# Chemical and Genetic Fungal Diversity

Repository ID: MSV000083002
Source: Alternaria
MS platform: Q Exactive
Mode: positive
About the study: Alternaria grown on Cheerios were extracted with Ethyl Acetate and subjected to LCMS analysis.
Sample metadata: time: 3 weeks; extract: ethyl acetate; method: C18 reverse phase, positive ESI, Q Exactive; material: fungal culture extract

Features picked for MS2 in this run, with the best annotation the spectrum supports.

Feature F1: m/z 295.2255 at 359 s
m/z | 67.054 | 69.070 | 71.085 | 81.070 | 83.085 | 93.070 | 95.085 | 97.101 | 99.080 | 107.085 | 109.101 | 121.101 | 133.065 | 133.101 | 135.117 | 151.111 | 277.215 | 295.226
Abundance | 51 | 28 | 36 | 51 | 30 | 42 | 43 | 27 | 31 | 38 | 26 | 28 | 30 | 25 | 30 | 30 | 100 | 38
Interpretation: Ion formula C18H31O3+; adduct and structure open. Estimated probability 1.00.
Peak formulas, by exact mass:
- 67.054: C5H7+
- 69.070: C5H9+
- 71.085: C5H11+
- 81.070: C6H9+
- 83.085: C6H11+
- 93.070: C7H9+
- 95.085: C7H11+
- 97.101: C7H13+ (C11H18O3 lost)
- 99.080: C6H11O+ (C12H20O2 lost)
- 107.085: C8H11+ (C10H20O3 lost)
- 109.101: C8H13+ (C10H18O3 lost)
- 133.065: C9H9O+ (C9H22O2 lost)
- 133.101: C10H13+ (C8H18O3 lost)
- 135.117: C10H15+ (C8H16O3 lost)
- 151.111: C10H15O+ (C8H16O2 lost)
- 277.215: C18H29O2+ (H2O lost)
- 295.226: C18H31O3+ (precursor)

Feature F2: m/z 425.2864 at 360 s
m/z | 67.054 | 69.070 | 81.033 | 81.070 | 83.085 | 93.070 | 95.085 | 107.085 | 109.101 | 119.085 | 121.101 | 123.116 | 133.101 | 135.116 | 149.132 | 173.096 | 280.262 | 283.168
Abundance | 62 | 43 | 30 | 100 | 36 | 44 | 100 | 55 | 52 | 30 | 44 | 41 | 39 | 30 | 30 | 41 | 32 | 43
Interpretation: Ion formula C24H41O6+; adduct and structure open. Estimated probability 1.00.
Peak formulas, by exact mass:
- 67.054: C5H7+
- 69.070: C5H9+
- 81.033: C5H5O+
- 81.070: C6H9+
- 83.085: C6H11+
- 93.070: C7H9+
- 95.085: C7H11+
- 107.085: C8H11+
- 109.101: C8H13+
- 119.085: C9H11+
- 123.116: C9H15+
- 133.101: C10H13+
- 135.116: C10H15+
- 149.132: C11H17+
- 173.096: C12H13O+

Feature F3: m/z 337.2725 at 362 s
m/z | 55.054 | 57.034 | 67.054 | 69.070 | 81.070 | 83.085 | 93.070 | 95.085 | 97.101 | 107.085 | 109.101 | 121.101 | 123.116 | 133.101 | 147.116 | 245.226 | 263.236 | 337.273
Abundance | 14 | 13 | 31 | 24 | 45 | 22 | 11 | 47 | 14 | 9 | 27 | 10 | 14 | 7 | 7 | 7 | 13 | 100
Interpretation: Ion formula C21H37O3+; adduct and structure open. Estimated probability 1.00.
Peak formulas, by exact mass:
- 55.054: C4H7+
- 57.034: C3H5O+
- 67.054: C5H7+
- 69.070: C5H9+
- 81.070: C6H9+
- 83.085: C6H11+
- 93.070: C7H9+
- 95.085: C7H11+
- 97.101: C7H13+
- 107.085: C8H11+
- 109.101: C8H13+
- 123.116: C9H15+
- 133.101: C10H13+
- 147.116: C11H15+ (C10H22O3 lost)
- 245.226: C18H29+ (C3H8O3 lost)
- 263.236: C18H31O+ (C3H6O2 lost)
- 337.273: C21H37O3+ (precursor)

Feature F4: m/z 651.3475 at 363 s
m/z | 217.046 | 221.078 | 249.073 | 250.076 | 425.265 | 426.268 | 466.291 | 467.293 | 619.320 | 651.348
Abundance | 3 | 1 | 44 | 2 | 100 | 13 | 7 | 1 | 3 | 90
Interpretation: Unassigned.

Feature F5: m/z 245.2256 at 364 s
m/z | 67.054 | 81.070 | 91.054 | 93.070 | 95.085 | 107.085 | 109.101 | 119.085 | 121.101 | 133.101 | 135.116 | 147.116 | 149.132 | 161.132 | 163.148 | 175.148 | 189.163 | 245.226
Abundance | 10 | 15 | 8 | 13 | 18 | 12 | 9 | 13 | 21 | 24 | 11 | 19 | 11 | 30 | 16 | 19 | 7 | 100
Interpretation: Ion formula C18H29+; adduct and structure open. Estimated probability 1.00.
Peak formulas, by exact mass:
- 67.054: C5H7+ (C13H22 lost)
- 81.070: C6H9+ (C12H20 lost)
- 91.054: C7H7+ (C11H22 lost)
- 93.070: C7H9+ (C11H20 lost)
- 95.085: C7H11+ (C11H18 lost)
- 107.085: C8H11+ (C10H18 lost)
- 109.101: C8H13+ (C10H16 lost)
- 119.085: C9H11+ (C9H18 lost)
- 133.101: C10H13+ (C8H16 lost)
- 135.116: C10H15+ (C8H14 lost)
- 147.116: C11H15+ (C7H14 lost)
- 149.132: C11H17+ (C7H12 lost)
- 161.132: C12H17+ (C6H12 lost)
- 163.148: C12H19+ (C6H10 lost)
- 175.148: C13H19+ (C5H10 lost)
- 189.163: C14H21+ (C4H8 lost)
- 245.226: C18H29+ (precursor)

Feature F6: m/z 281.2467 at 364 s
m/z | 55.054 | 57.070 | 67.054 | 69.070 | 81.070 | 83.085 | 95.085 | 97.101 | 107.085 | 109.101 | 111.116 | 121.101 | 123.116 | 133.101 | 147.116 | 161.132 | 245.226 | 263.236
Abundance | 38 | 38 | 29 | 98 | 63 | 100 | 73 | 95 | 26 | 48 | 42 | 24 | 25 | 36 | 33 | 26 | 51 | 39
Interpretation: Lipid FA 18:2 (C18H32O2, [M+H]+), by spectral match. The chain is known only by its carbons and double bonds. Compound class: fatty acid.
Peak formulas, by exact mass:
- 57.070: C4H9+
- 67.054: C5H7+
- 69.070: C5H9+
- 81.070: C6H9+
- 83.085: C6H11+ (C12H22O2 lost)
- 95.085: C7H11+ (C11H22O2 lost)
- 97.101: C7H13+ (C11H20O2 lost)
- 107.085: C8H11+ (C10H22O2 lost)
- 109.101: C8H13+ (C10H20O2 lost)
- 111.116: C8H15+ (C10H18O2 lost)
- 123.116: C9H15+ (C9H18O2 lost)
- 133.101: C10H13+ (C8H20O2 lost)
- 147.116: C11H15+ (C7H18O2 lost)
- 245.226: C18H29+ (2 H2O lost)
- 263.236: C18H31O+ (H2O lost)

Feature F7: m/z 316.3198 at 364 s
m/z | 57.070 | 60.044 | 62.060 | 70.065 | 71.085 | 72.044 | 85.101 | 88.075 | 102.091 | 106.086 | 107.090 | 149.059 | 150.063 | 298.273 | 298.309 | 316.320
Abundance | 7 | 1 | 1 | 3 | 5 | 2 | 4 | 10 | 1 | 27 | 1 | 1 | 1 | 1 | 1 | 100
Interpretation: Ion formula C19H42NO2+; adduct and structure open. Estimated probability 1.00.
Peak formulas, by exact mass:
- 57.070: C4H9+
- 71.085: C5H11+
- 85.101: C6H13+
- 316.320: C19H42NO2+ (precursor)

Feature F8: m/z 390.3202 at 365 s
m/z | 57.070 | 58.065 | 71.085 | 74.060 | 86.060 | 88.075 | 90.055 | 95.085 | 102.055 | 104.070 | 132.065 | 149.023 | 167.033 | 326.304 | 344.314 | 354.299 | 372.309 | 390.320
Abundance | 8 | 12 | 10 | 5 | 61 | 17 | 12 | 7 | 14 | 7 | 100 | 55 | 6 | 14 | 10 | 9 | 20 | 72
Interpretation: Likely formula C21H43NO5 ([M+H]+, ion C21H44NO5+). Estimated probability 0.99.
Peak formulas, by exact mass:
- 57.070: C4H9+
- 58.065: C3H8N+
- 71.085: C5H11+
- 74.060: C3H8NO+
- 86.060: C4H8NO+
- 88.075: C4H10NO+
- 90.055: C3H8NO2+
- 95.085: C7H11+
- 102.055: C4H8NO2+
- 104.070: C4H10NO2+
- 132.065: C5H10NO3+
- 326.304: C20H40NO2+ (CH2O2 + H2O lost)
- 344.314: C20H42NO3+ (CH2O2 lost)
- 354.299: C21H40NO3+ (2 H2O lost)
- 372.309: C21H42NO4+ (H2O lost)
- 390.320: C21H44NO5+ (precursor)

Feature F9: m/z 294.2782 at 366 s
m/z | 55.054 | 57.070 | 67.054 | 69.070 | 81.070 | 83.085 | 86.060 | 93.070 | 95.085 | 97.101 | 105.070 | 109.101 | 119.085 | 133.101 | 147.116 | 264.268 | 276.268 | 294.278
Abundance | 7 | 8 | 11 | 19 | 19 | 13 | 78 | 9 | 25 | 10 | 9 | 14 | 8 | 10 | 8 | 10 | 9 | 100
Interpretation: Ion formula C19H36NO+; adduct and structure open. Estimated probability 0.99.
Peak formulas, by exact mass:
- 55.054: C4H7+
- 57.070: C4H9+
- 67.054: C5H7+
- 69.070: C5H9+
- 81.070: C6H9+
- 83.085: C6H11+
- 86.060: C4H8NO+
- 93.070: C7H9+
- 95.085: C7H11+ (C12H25NO lost)
- 97.101: C7H13+ (C12H23NO lost)
- 105.070: C8H9+ (C11H27NO lost)
- 109.101: C8H13+ (C11H23NO lost)
- 119.085: C9H11+ (C10H25NO lost)
- 133.101: C10H13+ (C9H23NO lost)
- 147.116: C11H15+ (C8H21NO lost)
- 264.268: C18H34N+ (CH2O lost)
- 276.268: C19H34N+ (H2O lost)
- 294.278: C19H36NO+ (precursor)

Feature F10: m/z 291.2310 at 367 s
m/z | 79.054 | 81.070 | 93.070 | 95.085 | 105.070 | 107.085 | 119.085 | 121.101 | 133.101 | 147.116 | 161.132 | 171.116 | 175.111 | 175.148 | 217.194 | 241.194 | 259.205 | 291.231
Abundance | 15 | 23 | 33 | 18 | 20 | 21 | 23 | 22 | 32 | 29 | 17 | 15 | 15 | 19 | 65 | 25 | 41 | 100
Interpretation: Ion formula C19H31O2+; adduct and structure open. Estimated probability 1.00.
Peak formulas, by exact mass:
- 79.054: C6H7+
- 81.070: C6H9+
- 93.070: C7H9+ (C12H22O2 lost)
- 95.085: C7H11+ (C12H20O2 lost)
- 105.070: C8H9+ (C11H22O2 lost)
- 107.085: C8H11+ (C11H20O2 lost)
- 119.085: C9H11+ (C10H20O2 lost)
- 133.101: C10H13+ (C9H18O2 lost)
- 147.116: C11H15+ (C8H16O2 lost)
- 161.132: C12H17+ (C7H14O2 lost)
- 175.111: C12H15O+ (C7H16O lost)
- 175.148: C13H19+ (C6H12O2 lost)
- 217.194: C16H25+ (C3H6O2 lost)
- 241.194: C18H25+ (CH6O2 lost)
- 259.205: C18H27O+ (CH4O lost)
- 291.231: C19H31O2+ (precursor)

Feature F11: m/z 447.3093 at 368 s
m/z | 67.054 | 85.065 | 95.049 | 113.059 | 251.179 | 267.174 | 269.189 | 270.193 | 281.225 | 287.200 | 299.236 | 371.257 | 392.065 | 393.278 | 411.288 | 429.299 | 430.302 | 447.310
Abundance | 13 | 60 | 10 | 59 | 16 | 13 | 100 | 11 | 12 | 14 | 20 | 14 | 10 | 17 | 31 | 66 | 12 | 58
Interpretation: Ion formula C27H43O5+; adduct and structure open. Likely class: Steroids and steroid derivatives. Estimated probability 1.00.
Peak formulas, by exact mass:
- 67.054: C5H7+
- 85.065: C5H9O+
- 95.049: C6H7O+
- 113.059: C6H9O2+
- 269.189: C19H25O+ (C8H18O4 lost)
- 281.225: C21H29+ (C6H14O5 lost)
- 287.200: C19H27O2+ (C8H16O3 lost)
- 299.236: C21H31O+ (C6H12O4 lost)
- 371.257: C24H35O3+ (C3H8O2 lost)
- 393.278: C27H37O2+ (3 H2O lost)
- 411.288: C27H39O3+ (2 H2O lost)
- 429.299: C27H41O4+ (H2O lost)
- 447.310: C27H43O5+ (precursor)

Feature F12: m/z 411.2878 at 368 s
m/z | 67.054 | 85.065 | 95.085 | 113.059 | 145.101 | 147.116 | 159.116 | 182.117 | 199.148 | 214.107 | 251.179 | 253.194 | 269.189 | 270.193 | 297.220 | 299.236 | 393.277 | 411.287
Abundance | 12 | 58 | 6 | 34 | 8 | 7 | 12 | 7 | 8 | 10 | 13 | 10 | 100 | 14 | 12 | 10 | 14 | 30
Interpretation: Ion formula C27H39O3+; adduct and structure open. Likely class: Steroids and steroid derivatives. Estimated probability 1.00.
Peak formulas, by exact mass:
- 67.054: C5H7+
- 85.065: C5H9O+
- 95.085: C7H11+
- 113.059: C6H9O2+
- 145.101: C11H13+
- 147.116: C11H15+
- 159.116: C12H15+
- 199.148: C15H19+
- 251.179: C19H23+ (C8H16O3 lost)
- 253.194: C19H25+ (C8H14O3 lost)
- 269.189: C19H25O+ (C8H14O2 lost)
- 297.220: C21H29O+ (C6H10O2 lost)
- 299.236: C21H31O+ (C6H8O2 lost)
- 393.277: C27H37O2+ (H2O lost)
- 411.287: C27H39O3+ (precursor)

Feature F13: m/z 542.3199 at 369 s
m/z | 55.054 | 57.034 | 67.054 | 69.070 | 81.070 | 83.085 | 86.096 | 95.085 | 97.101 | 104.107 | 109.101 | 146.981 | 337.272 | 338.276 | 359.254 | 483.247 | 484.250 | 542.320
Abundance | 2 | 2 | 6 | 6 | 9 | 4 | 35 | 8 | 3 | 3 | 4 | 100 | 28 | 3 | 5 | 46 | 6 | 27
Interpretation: Likely formula C26H50NO7P ([M+Na]+, ion C26H50NNaO7P+). Likely class: Glycerophospholipids. Estimated probability 0.97.
Peak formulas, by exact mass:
- 67.054: C5H7+
- 69.070: C5H9+
- 81.070: C6H9+
- 83.085: C6H11+
- 86.096: C5H12N+
- 95.085: C7H11+
- 146.981: C2H5NaO4P+
- 337.272: C21H37O3+
- 359.254: C21H36NaO3+ (C5H14NO4P lost)
- 483.247: C23H41NaO7P+ (C3H9N lost)
- 542.320: C26H50NNaO7P+ (precursor)

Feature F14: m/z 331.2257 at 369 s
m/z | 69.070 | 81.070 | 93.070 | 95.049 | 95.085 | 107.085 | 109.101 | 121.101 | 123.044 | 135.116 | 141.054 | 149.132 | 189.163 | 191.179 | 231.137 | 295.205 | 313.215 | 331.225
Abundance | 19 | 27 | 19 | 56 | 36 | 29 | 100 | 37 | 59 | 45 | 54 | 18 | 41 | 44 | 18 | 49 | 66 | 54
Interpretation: Ion formula C21H31O3+; adduct and structure open. Likely class: Prenol lipids. Estimated probability 1.00.
Peak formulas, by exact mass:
- 69.070: C5H9+
- 81.070: C6H9+
- 93.070: C7H9+
- 95.049: C6H7O+
- 95.085: C7H11+
- 107.085: C8H11+
- 109.101: C8H13+
- 123.044: C7H7O2+
- 135.116: C10H15+ (C11H16O3 lost)
- 141.054: C7H9O3+ (C14H22 lost)
- 149.132: C11H17+ (C10H14O3 lost)
- 189.163: C14H21+ (C7H10O3 lost)
- 191.179: C14H23+ (C7H8O3 lost)
- 231.137: C15H19O2+ (C6H12O lost)
- 295.205: C21H27O+ (2 H2O lost)
- 313.215: C21H29O2+ (H2O lost)
- 331.225: C21H31O3+ (precursor)

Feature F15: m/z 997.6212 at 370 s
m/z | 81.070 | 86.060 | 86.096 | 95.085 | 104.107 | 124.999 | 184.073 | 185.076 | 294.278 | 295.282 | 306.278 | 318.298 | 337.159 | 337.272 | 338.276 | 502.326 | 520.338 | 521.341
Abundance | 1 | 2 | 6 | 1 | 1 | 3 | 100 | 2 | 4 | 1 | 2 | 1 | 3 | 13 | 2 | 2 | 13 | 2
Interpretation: Unknown.

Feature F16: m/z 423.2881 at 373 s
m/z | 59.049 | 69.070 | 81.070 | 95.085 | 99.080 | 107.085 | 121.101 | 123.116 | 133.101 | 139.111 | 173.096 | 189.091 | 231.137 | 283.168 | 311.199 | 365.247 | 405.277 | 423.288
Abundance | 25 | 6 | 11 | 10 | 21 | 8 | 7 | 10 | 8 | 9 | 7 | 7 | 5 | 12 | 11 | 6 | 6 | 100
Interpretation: Ion formula probably C28H39O3+. Estimated probability 0.83.
Peak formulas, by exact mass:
- 59.049: C3H7O+
- 69.070: C5H9+
- 81.070: C6H9+
- 95.085: C7H11+
- 99.080: C6H11O+
- 107.085: C8H11+
- 123.116: C9H15+
- 133.101: C10H13+
- 139.111: C9H15O+
- 173.096: C12H13O+
- 189.091: C12H13O2+
- 231.137: C15H19O2+ (C13H20O lost)
- 283.168: C19H23O2+ (C9H16O lost)
- 311.199: C21H27O2+ (C7H12O lost)
- 365.247: C25H33O2+ (C3H6O lost)
- 405.277: C28H37O2+ (H2O lost)
- 423.288: C28H39O3+ (precursor)

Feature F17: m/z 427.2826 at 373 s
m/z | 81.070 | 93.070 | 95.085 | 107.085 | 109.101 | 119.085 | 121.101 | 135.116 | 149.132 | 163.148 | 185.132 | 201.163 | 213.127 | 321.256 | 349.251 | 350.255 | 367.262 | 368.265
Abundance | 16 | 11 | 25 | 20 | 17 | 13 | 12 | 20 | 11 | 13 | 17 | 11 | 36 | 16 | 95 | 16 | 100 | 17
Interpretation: Ion formula C27H39O4+; adduct and structure open. Estimated probability 0.99.
Peak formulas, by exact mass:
- 81.070: C6H9+
- 93.070: C7H9+
- 95.085: C7H11+
- 107.085: C8H11+
- 109.101: C8H13+
- 119.085: C9H11+
- 135.116: C10H15+
- 149.132: C11H17+
- 163.148: C12H19+
- 185.132: C14H17+
- 201.163: C15H21+
- 213.127: C15H17O+
- 321.256: C24H33+ (C3H6O4 lost)
- 349.251: C25H33O+ (C2H6O3 lost)
- 367.262: C25H35O2+ (C2H4O2 lost)

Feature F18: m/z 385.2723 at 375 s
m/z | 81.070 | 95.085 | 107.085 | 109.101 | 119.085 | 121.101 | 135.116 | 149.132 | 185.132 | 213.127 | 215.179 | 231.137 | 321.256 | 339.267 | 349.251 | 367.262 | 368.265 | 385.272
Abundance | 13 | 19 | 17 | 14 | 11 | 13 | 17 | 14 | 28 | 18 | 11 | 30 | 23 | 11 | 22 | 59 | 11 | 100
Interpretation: Ion formula C25H37O3+; adduct and structure open. Estimated probability 1.00.
Peak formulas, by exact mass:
- 81.070: C6H9+
- 95.085: C7H11+
- 107.085: C8H11+
- 109.101: C8H13+
- 119.085: C9H11+
- 135.116: C10H15+
- 149.132: C11H17+
- 185.132: C14H17+
- 213.127: C15H17O+ (C10H20O2 lost)
- 215.179: C16H23+ (C9H14O3 lost)
- 231.137: C15H19O2+ (C10H18O lost)
- 321.256: C24H33+ (CH2O2 + H2O lost)
- 339.267: C24H35O+ (CH2O2 lost)
- 349.251: C25H33O+ (2 H2O lost)
- 367.262: C25H35O2+ (H2O lost)
- 385.272: C25H37O3+ (precursor)

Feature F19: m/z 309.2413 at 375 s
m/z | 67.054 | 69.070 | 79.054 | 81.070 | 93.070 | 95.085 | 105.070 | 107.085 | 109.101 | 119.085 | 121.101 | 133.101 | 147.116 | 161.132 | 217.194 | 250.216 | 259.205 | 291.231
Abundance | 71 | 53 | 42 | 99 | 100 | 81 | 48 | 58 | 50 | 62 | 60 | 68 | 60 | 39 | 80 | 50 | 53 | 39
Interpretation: Ion formula C19H33O3+; adduct and structure open. Estimated probability 0.99.
Peak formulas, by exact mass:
- 67.054: C5H7+
- 69.070: C5H9+
- 79.054: C6H7+
- 81.070: C6H9+
- 93.070: C7H9+
- 95.085: C7H11+
- 105.070: C8H9+
- 107.085: C8H11+
- 109.101: C8H13+
- 119.085: C9H11+ (C10H22O3 lost)
- 133.101: C10H13+ (C9H20O3 lost)
- 147.116: C11H15+ (C8H18O3 lost)
- 161.132: C12H17+ (C7H16O3 lost)
- 217.194: C16H25+ (C3H8O3 lost)
- 259.205: C18H27O+ (CH6O2 lost)
- 291.231: C19H31O2+ (H2O lost)

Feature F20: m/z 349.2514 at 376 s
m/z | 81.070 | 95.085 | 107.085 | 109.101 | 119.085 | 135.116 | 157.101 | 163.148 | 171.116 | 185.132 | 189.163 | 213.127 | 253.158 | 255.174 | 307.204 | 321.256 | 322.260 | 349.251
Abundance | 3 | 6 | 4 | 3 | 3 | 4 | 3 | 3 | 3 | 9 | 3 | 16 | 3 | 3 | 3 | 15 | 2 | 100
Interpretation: Ion formula C25H33O+; adduct and structure open. Estimated probability 0.93.
Peak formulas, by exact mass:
- 81.070: C6H9+
- 95.085: C7H11+
- 107.085: C8H11+
- 109.101: C8H13+
- 119.085: C9H11+
- 135.116: C10H15+
- 157.101: C12H13+ (C13H20O lost)
- 163.148: C12H19+ (C13H14O lost)
- 171.116: C13H15+ (C12H18O lost)
- 185.132: C14H17+ (C11H16O lost)
- 189.163: C14H21+ (C11H12O lost)
- 213.127: C15H17O+ (C10H16 lost)
- 253.158: C18H21O+ (C7H12 lost)
- 255.174: C18H23O+ (C7H10 lost)
- 307.204: C22H27O+ (C3H6 lost)
- 321.256: C24H33+ (CO lost)
- 349.251: C25H33O+ (precursor)
